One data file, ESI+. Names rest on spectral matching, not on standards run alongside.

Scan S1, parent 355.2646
[309.2584   100 [C23H33+ loss of CH2O2]; 145.1016   89 [C11H13+]; 149.1334   40 [C11H17+]; 355.2655   29 [precursor]; 199.1476   26 [C15H19+]; 310.2615   21; 213.1650   20 [C16H21+]; 147.1168   18 [C11H15+]; 159.1163   17 [C12H15+]; 146.1051   14; 215.1803   13 [C16H23+]; 227.1818   13 [C17H23+]; 201.1646   12 [C15H21+]; 131.0871   12 [C10H11+]; 107.0875   11 [C8H11+]; 121.1028   11 [C9H13+]; 173.1333   10 [C13H17+]; 123.0807   10 [C8H11O+]; 135.1175   10 [C10H15+]; 161.1322   9 [C12H17+]; 109.1010   9 [C8H13+]; 133.1022   9 [C10H13+]]
Composition C24H35O2+; not identified further. Possibly formed in the source. Estimated probability 1.00. RT = 6.1 min

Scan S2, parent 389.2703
[147.1177   100 [C11H15+]; 325.2541   91 [C23H33O+ loss of CH2O2 + H2O]; 145.1020   75 [C11H13+]; 309.2585   65 [C23H33+ loss of CH4O4]; 213.1649   46 [C16H21+]; 199.1485   40 [C15H19+]; 307.2440   34 [C23H31+ loss of CH6O4]; 161.1334   27 [C12H17+]; 353.2515   25 [C24H33O2+ loss of 2 H2O]; 355.2652   24; 159.1186   23 [C12H15+]; 371.2592   23 [C24H35O3+ loss of H2O]; 326.2589   21; 335.2380   21 [C24H31O+ loss of 3 H2O]; 197.1316   20 [C15H17+]; 105.0711   20 [C8H9+]; 119.0856   20 [C9H11+]; 201.1667   19 [C15H21+]; 211.1496   19 [C16H19+]; 133.1028   19 [C10H13+]; 149.1322   18 [C11H17+]; 185.1350   18 [C14H17+]]
Composition C24H37O4+; not identified further. Likely class: Steroids and steroid derivatives. Estimated probability 1.00. RT = 6.2 min

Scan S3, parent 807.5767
[413.2680   100; 415.2853   100; 414.2712   31; 416.2864   27; 433.2961   18; 415.1973   7; 123.0422   6 [C5H8NaO2+]; 137.0592   6; 197.0796   6 [C8H14NaO4+]; 417.2888   5; 357.2811   5; 181.0855   5; 223.0964   5; 255.1230   5; 434.2991   4; 179.1056   4 [C9H16NaO2+]; 211.0946   4 [C9H16NaO4+]; 267.1251   4 [C14H19O5+]; 413.1800   4; 195.1019   4; 209.0807   3; 357.1565   3]
Composition C48H80NaO8+; not identified further. Likely class: Steroids and steroid derivatives. Estimated probability 1.00. RT = 6.5 min

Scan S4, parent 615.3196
[202.0857   100; 313.1546   98; 315.1707   83; 325.1571   55; 327.1709   43; 123.0432   38; 615.3215   27; 295.1521   25; 97.0652   25 [C6H9O+]; 181.0862   22 [C10H13O3+]; 209.0803   21; 137.0583   20 [C6H10NaO2+]; 309.1309   19; 148.0746   19 [C7H11NNaO+]; 329.1586   18 [C15H22N4NaO3+]; 255.1230   18; 311.1425   18; 365.1361   16; 133.0869   16; 203.0875   16; 314.1570   16; 267.1215   16]
Ion C33H44N4NaO6+, likely [M+Na]+ of C33H44N4O6; structure open. This ion alone may not settle the call. Estimated probability 0.91. RT = 7.2 min

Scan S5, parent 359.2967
[135.1176   100 [C10H15+]; 149.1340   92 [C11H17+]; 109.1024   58 [C8H13+]; 121.1021   57 [C9H13+]; 359.2959   48 [precursor]; 163.1495   43 [C12H19+]; 81.0705   38 [C6H9+]; 107.0858   34 [C8H11+]; 95.0870   34 [C7H11+]; 133.1023   32 [C10H13+]; 123.1182   31 [C9H15+]; 147.1189   30 [C11H15+]; 161.1328   28 [C12H17+]; 195.1409   24; 177.1639   21 [C13H21+]; 209.0781   21; 189.1639   21 [C14H21+]; 93.0708   21 [C7H9+]; 175.1491   20 [C13H19+]; 187.1495   19 [C14H19+]; 203.1827   17; 123.0824   16]
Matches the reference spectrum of Lithocholic acid. Formula C24H40O3, ion [M+H-H2O]+, structure C1(O)CCC2(C)C(CCC3C2CCC2(C)C(C(C)CCC(=O)O)CCC32)C1. (Lipids and lipid-like molecules > Steroids and steroid derivatives). RT = 7.4 min

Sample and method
Source: Homo sapiens
MS platform: maXis
Study design: Untargeted LC-MS/MS of human fecal swab extracts to test swab collection and wash extraction for a feeding study. Samples are fecal swabs, run with extraction blanks and standard mixes.
Extract: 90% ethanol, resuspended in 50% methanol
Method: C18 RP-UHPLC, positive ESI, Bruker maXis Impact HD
Material: feces (swab extract)
Study: feeding study
